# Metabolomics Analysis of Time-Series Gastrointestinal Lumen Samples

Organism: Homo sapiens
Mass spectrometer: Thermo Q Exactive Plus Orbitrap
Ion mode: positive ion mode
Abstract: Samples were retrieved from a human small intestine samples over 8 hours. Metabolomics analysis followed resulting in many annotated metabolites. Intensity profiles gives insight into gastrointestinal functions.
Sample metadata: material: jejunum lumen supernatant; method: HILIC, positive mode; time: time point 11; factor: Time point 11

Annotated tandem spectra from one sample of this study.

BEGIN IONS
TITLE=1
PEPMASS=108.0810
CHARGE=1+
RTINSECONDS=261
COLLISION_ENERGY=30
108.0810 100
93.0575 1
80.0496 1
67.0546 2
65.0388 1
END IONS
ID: Ion formula C7H10N+; adduct and structure open. Class: Pyridines and derivatives.
Peak formulas, by exact mass: 108.0810 precursor | 93.0575 C6H7N+• | 80.0496 C5H6N+ (C2H4 lost) | 67.0546 C5H7+ (C2H3N lost) | 65.0388 C5H5+ (C2H5N lost)

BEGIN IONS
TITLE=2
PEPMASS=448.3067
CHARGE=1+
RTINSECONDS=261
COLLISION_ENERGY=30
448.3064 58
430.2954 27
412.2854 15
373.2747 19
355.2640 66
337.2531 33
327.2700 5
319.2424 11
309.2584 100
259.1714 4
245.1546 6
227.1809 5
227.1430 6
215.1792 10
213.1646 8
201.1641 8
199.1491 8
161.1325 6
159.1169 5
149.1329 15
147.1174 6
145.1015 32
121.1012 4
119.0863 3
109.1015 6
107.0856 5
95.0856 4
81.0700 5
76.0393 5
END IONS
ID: Ion formula C26H42NO5+; adduct and structure open.
Peak formulas, by exact mass: 448.3064 precursor | 430.2954 C26H40NO4+ (H2O lost) | 412.2854 C26H38NO3+ (2 H2O lost) | 373.2747 C24H37O3+ (C2H5NO2 lost) | 355.2640 C24H35O2+ (C2H7NO3 lost) | 337.2531 C24H33O+ (C2H9NO4 lost) | 327.2700 C23H35O+ (C3H7NO4 lost) | 319.2424 C24H31+ (C2H11NO5 lost) | 309.2584 C23H33+ (C3H9NO5 lost) | 245.1546 C16H21O2+ | 227.1809 C17H23+ | 227.1430 C16H19O+ | 215.1792 C16H23+ | 213.1646 C16H21+ | 201.1641 C15H21+ | 199.1491 C15H19+ | 161.1325 C12H17+ | 159.1169 C12H15+ | 149.1329 C11H17+ | 147.1174 C11H15+ | 145.1015 C11H13+ | 121.1012 C9H13+ | 109.1015 C8H13+ | 107.0856 C8H11+ | 95.0856 C7H11+ | 81.0700 C6H9+ | 76.0393 C2H6NO2+

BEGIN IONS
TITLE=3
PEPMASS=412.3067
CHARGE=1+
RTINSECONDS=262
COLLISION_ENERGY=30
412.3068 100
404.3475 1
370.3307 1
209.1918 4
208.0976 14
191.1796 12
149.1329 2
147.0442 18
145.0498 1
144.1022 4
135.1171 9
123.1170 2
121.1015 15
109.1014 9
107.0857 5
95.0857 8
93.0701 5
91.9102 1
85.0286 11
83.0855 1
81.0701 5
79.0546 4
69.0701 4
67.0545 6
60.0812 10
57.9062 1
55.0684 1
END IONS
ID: CAR 16:2;O, C23H41NO5, [M+H]+; acylcarnitine by its class-specific fragments.
Peak formulas, by exact mass: 412.3068 precursor | 208.0976 C11H14NO3+ | 191.1796 C14H23+ | 149.1329 C11H17+ | 147.0442 C9H7O2+ | 145.0498 C6H9O4+ | 144.1022 C7H14NO2+ | 135.1171 C10H15+ | 123.1170 C9H15+ | 121.1015 C9H13+ | 109.1014 C8H13+ | 107.0857 C8H11+ | 95.0857 C7H11+ | 93.0701 C7H9+ | 85.0286 C4H5O2+ | 83.0855 C6H11+ | 81.0701 C6H9+ | 79.0546 C6H7+ | 69.0701 C5H9+ | 67.0545 C5H7+ | 60.0812 C3H10N+

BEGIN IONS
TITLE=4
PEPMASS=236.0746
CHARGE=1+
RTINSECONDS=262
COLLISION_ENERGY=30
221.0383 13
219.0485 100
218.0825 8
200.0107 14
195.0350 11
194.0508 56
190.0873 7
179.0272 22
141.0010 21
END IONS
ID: Best structure, with high confidence: Diphenylsulfone, O=S(=O)(c1ccccc1)c1ccccc1 (C12H10O2S, [M+NH4]+).
Possible structures for C12H10O2S [M+NH4]+ (probability): Diphenylsulfone, O=S(=O)(c1ccccc1)c1ccccc1 (97%) | other (3%)
Peak formulas, by exact mass: 219.0485 C12H11O2S+ (NH3 lost) | 195.0350 C9H9NO2S+• | 190.0873 C11H12NO2+ (CH2S lost) | 141.0010 C6H5O2S+ (*S(=O)(=O)c1ccccc1)

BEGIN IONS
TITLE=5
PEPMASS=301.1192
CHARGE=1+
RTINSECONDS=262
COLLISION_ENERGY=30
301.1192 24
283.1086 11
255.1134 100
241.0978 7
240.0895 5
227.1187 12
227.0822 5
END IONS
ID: Ion C16H17N2O4+, likely [M+H]+ of C16H16N2O4; structure open.
Possible structures for C16H16N2O4 [M+H]+ (probability): C=CC1=C(C)C(=CC2=C(C)C(=CCC(=O)O)C(=O)N2)NC1=O (in silico) (5%) | C=CC1=C(C)C(=O)NC1=CC1=C(C)C(=CCC(=O)O)C(=O)N1 (in silico) (5%) | other (90%)
Peak formulas, by exact mass: 301.1192 precursor | 283.1086 C16H15N2O3+ (H2O lost) | 255.1134 C15H15N2O2+ (CH2O2 lost) | 241.0978 C14H13N2O2+ (C2H4O2 lost) | 227.1187 C14H15N2O+ (C2H2O3 lost) | 227.0822 C13H11N2O2+ (C3H6O2 lost)

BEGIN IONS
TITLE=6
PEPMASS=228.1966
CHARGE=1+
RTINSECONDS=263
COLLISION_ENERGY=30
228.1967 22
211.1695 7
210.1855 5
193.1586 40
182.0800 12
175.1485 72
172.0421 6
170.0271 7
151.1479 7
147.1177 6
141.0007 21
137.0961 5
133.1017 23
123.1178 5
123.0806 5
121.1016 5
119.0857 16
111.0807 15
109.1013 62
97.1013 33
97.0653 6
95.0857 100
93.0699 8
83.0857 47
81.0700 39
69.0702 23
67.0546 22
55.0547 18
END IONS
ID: Ion formula C13H26NO2+; adduct and structure open.
Peak formulas, by exact mass: 228.1967 precursor | 211.1695 C13H23O2+ (NH3 lost) | 210.1855 C13H24NO+ (H2O lost) | 193.1586 C13H21O+ (H2O + NH3 lost) | 175.1485 C13H19+ (2 H2O + NH3 lost) | 151.1479 C11H19+ (C2H7NO2 lost) | 147.1177 C11H15+ (C2H11NO2 lost) | 133.1017 C10H13+ (C3H13NO2 lost) | 123.1178 C9H15+ (C4H11NO2 lost) | 123.0806 C8H11O+ (C5H15NO lost) | 121.1016 C9H13+ (C4H13NO2 lost) | 119.0857 C9H11+ (C4H15NO2 lost) | 111.0807 C7H11O+ (C6H15NO lost) | 109.1013 C8H13+ (C5H13NO2 lost) | 97.1013 C7H13+ (C6H13NO2 lost) | 97.0653 C6H9O+ (C7H17NO lost) | 95.0857 C7H11+ (C6H15NO2 lost) | 93.0699 C7H9+ (C6H17NO2 lost) | 83.0857 C6H11+ (C7H15NO2 lost) | 81.0700 C6H9+ (C7H17NO2 lost) | 69.0702 C5H9+ (C8H17NO2 lost) | 67.0546 C5H7+ (C8H19NO2 lost) | 55.0547 C4H7+ (C9H19NO2 lost)

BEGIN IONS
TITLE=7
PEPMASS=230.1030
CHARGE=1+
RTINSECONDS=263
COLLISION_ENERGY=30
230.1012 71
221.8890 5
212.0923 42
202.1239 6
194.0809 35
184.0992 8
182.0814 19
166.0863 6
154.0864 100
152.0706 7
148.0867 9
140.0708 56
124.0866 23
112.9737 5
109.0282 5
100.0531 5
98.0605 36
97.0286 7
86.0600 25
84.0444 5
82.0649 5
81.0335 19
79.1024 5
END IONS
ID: Ion formula C10H16NO5+; adduct and structure open.
Peak formulas, by exact mass: 230.1012 precursor | 212.0923 C10H14NO4+ (H2O lost) | 194.0809 C10H12NO3+ (2 H2O lost) | 182.0814 C9H12NO3+ (CH4O2 lost) | 166.0863 C9H12NO2+ (CH2O2 + H2O lost) | 154.0864 C8H12NO2+ (C2H4O3 lost) | 152.0706 C8H10NO2+ (C2H6O3 lost) | 140.0708 C7H10NO2+ (C3H6O3 lost) | 109.0282 C6H5O2+ (C4H11NO3 lost) | 98.0605 C5H8NO+ (C5H8O4 lost) | 97.0286 C5H5O2+ (C5H11NO3 lost) | 86.0600 C4H8NO+ (C6H8O4 lost) | 84.0444 C4H6NO+ (C6H10O4 lost) | 82.0649 C5H8N+ (C5H8O5 lost) | 81.0335 C5H5O+ (C5H11NO4 lost)

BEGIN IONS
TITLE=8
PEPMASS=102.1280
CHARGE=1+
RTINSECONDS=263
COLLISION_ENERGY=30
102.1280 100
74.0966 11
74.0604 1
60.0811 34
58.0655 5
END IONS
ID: Ion formula C6H16N+; adduct and structure open.
Peak formulas, by exact mass: 102.1280 precursor | 74.0966 C4H12N+ (C2H4 lost) | 60.0811 C3H10N+ (C3H6 lost) | 58.0655 C3H8N+ (C3H8 lost)

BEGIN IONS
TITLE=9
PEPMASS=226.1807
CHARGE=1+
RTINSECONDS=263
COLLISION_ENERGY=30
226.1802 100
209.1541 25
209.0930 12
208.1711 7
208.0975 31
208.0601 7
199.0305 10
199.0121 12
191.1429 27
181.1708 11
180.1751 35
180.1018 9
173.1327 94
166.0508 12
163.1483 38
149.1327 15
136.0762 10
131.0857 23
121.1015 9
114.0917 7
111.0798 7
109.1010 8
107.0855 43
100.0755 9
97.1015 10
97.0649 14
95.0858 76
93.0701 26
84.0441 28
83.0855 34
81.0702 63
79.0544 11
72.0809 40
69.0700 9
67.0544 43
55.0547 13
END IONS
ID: Ion formula C13H24NO2+; adduct and structure open.
Peak formulas, by exact mass: 226.1802 precursor | 209.1541 C13H21O2+ (NH3 lost) | 208.1711 C13H22NO+ (H2O lost) | 191.1429 C13H19O+ (H2O + NH3 lost) | 180.1751 C12H22N+ (CH2O2 lost) | 173.1327 C13H17+ (2 H2O + NH3 lost) | 163.1483 C12H19+ (CH5NO2 lost) | 149.1327 C11H17+ (C2H7NO2 lost) | 131.0857 C10H11+ (C3H13NO2 lost) | 121.1015 C9H13+ (C4H11NO2 lost) | 114.0917 C6H12NO+ (C7H12O lost) | 111.0798 C7H11O+ (C6H13NO lost) | 109.1010 C8H13+ (C5H11NO2 lost) | 107.0855 C8H11+ (C5H13NO2 lost) | 100.0755 C5H10NO+ (C8H14O lost) | 97.1015 C7H13+ (C6H11NO2 lost) | 97.0649 C6H9O+ (C7H15NO lost) | 95.0858 C7H11+ (C6H13NO2 lost) | 93.0701 C7H9+ (C6H15NO2 lost) | 84.0441 C4H6NO+ (C9H18O lost) | 83.0855 C6H11+ (C7H13NO2 lost) | 81.0702 C6H9+ (C7H15NO2 lost) | 79.0544 C6H7+ (C7H17NO2 lost) | 72.0809 C4H10N+ (C9H14O2 lost) | 69.0700 C5H9+ (C8H15NO2 lost) | 67.0544 C5H7+ (C8H17NO2 lost) | 55.0547 C4H7+ (C9H17NO2 lost)

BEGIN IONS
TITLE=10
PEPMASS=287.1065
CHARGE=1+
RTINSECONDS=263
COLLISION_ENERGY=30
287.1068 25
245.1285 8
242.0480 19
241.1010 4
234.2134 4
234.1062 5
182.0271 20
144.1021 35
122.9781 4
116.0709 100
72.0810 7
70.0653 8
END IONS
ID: Formula only (level 4): C12H18N2O4S, [M+H]+.
Peak formulas, by exact mass: 287.1068 precursor | 242.0480 C10H12NO4S+ (C2H7N lost) | 241.1010 C11H17N2O2S+ (CH2O2 lost) | 182.0271 C8H8NO2S+ (C4H11NO2 lost) | 144.1021 C7H14NO2+ (C5H5NO2S lost) | 116.0709 C5H10NO2+ (C7H9NO2S lost) | 72.0810 C4H10N+ | 70.0653 C4H8N+

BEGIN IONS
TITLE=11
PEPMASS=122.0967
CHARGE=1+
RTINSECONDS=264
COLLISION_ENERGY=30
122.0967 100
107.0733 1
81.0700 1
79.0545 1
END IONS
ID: Ion formula C8H12N+; adduct and structure open.
Peak formulas, by exact mass: 122.0967 precursor | 107.0733 C7H9N+• | 81.0700 C6H9+ (C2H3N lost) | 79.0545 C6H7+ (C2H5N lost)

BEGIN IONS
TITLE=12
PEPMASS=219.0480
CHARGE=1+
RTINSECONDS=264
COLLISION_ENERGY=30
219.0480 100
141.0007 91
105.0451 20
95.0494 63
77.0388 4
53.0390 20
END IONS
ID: Ion formula C12H11O2S+; adduct and structure open.
Peak formulas, by exact mass: 219.0480 precursor | 141.0007 C6H5O2S+ (C6H6 lost) | 95.0494 C6H7O+ (C6H4OS lost) | 53.0390 C4H5+ (C8H6O2S lost)

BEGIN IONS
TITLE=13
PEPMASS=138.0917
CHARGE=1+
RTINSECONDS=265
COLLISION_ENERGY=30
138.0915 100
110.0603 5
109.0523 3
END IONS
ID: Ion C8H12NO+, likely [M+H]+ of C8H11NO; structure open.
Possible structures for C8H11NO [M+H]+ (probability): p-phenetidine, CCOc1ccc(N)cc1 (11%) | 4-(ethylamino)phenol, CCNc1ccc(O)cc1 (5%) | 2-(ethylamino)phenol, CCNc1ccccc1O (3%) | other (81%)
Peak formulas, by exact mass: 138.0915 precursor | 110.0603 C6H8NO+ (C2H4 lost) | 109.0523 C6H7NO+•

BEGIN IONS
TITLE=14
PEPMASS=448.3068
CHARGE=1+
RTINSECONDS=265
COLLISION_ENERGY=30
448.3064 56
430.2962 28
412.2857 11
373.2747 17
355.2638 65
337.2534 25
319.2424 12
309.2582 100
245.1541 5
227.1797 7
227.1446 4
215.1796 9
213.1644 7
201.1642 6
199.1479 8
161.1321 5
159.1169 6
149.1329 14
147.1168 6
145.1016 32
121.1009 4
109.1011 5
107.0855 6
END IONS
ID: Ion formula C26H42NO5+; adduct and structure open.
Peak formulas, by exact mass: 448.3064 precursor | 430.2962 C26H40NO4+ (H2O lost) | 412.2857 C26H38NO3+ (2 H2O lost) | 373.2747 C24H37O3+ (C2H5NO2 lost) | 355.2638 C24H35O2+ (C2H7NO3 lost) | 337.2534 C24H33O+ (C2H9NO4 lost) | 319.2424 C24H31+ (C2H11NO5 lost) | 309.2582 C23H33+ (C3H9NO5 lost) | 245.1541 C16H21O2+ | 227.1797 C17H23+ | 215.1796 C16H23+ | 213.1644 C16H21+ | 201.1642 C15H21+ | 199.1479 C15H19+ | 161.1321 C12H17+ | 159.1169 C12H15+ | 149.1329 C11H17+ | 147.1168 C11H15+ | 145.1016 C11H13+ | 121.1009 C9H13+ | 109.1011 C8H13+ | 107.0855 C8H11+

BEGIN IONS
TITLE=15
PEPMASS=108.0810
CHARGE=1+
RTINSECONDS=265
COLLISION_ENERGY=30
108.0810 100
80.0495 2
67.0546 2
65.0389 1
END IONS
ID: Ion formula C7H10N+; adduct and structure open.
Peak formulas, by exact mass: 108.0810 precursor | 80.0495 C5H6N+ (C2H4 lost) | 67.0546 C5H7+ (C2H3N lost) | 65.0389 C5H5+ (C2H5N lost)

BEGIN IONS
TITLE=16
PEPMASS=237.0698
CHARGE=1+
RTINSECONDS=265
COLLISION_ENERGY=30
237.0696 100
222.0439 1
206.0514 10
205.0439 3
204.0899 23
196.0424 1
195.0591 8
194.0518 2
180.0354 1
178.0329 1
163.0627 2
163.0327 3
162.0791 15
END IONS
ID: Ion C11H13N2O2S+, likely [M+H]+ of C11H12N2O2S; structure open.
Peak formulas, by exact mass: 237.0696 precursor | 206.0514 C10H10N2OS+• | 205.0439 C10H9N2OS+ (CH4O lost) | 204.0899 C11H12N2O2+• | 196.0424 C9H10NO2S+ (C2H3N lost) | 195.0591 C9H11N2OS+ (C2H2O lost) | 178.0329 C9H8NOS+ (C2H5NO lost) | 163.0627 C9H9NO2+• | 163.0327 C8H7N2S+ (C3H6O2 lost) | 162.0791 C9H10N2O+•

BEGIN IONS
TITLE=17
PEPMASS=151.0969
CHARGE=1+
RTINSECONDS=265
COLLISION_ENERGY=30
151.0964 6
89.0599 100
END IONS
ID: Ion C6H15O4+, likely [M+H]+ of C6H14O4; structure open.
Possible structures for C6H14O4 [M+H]+ (probability): Triethylene glycol, OCCOCCOCCO (41%) | 3-(2-hydroxyethoxy)-3-methoxypropan-1-ol, COC(CCO)OCCO (3%) | other (56%)
Peak formulas, by exact mass: 151.0964 precursor | 89.0599 C4H9O2+ (C2H6O2 lost)

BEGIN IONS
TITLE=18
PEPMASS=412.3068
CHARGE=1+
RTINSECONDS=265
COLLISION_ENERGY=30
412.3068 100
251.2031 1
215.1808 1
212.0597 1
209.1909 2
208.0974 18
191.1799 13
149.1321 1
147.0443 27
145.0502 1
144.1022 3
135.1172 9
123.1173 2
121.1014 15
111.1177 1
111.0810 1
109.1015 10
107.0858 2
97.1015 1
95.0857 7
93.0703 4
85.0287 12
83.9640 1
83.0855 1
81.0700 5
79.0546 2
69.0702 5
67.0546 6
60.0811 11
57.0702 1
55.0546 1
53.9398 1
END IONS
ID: Fragments are those of a acylcarnitine. Mass fits CAR 16:2;O, C23H41NO5, as [M+H]+. Only the carbons, unsaturation and extra oxygens of the chain are known.
Peak formulas, by exact mass: 412.3068 precursor | 215.1808 C16H23+ (C7H19NO5 lost) | 209.1909 C14H25O+ | 208.0974 C11H14NO3+ | 191.1799 C14H23+ | 147.0443 C9H7O2+ | 144.1022 C7H14NO2+ | 135.1172 C10H15+ | 123.1173 C9H15+ | 121.1014 C9H13+ | 109.1015 C8H13+ | 107.0858 C8H11+ | 95.0857 C7H11+ | 93.0703 C7H9+ | 85.0287 C4H5O2+ | 83.0855 C6H11+ | 81.0700 C6H9+ | 79.0546 C6H7+ | 69.0702 C5H9+ | 67.0546 C5H7+ | 60.0811 C3H10N+ | 57.0702 C4H9+ | 55.0546 C4H7+
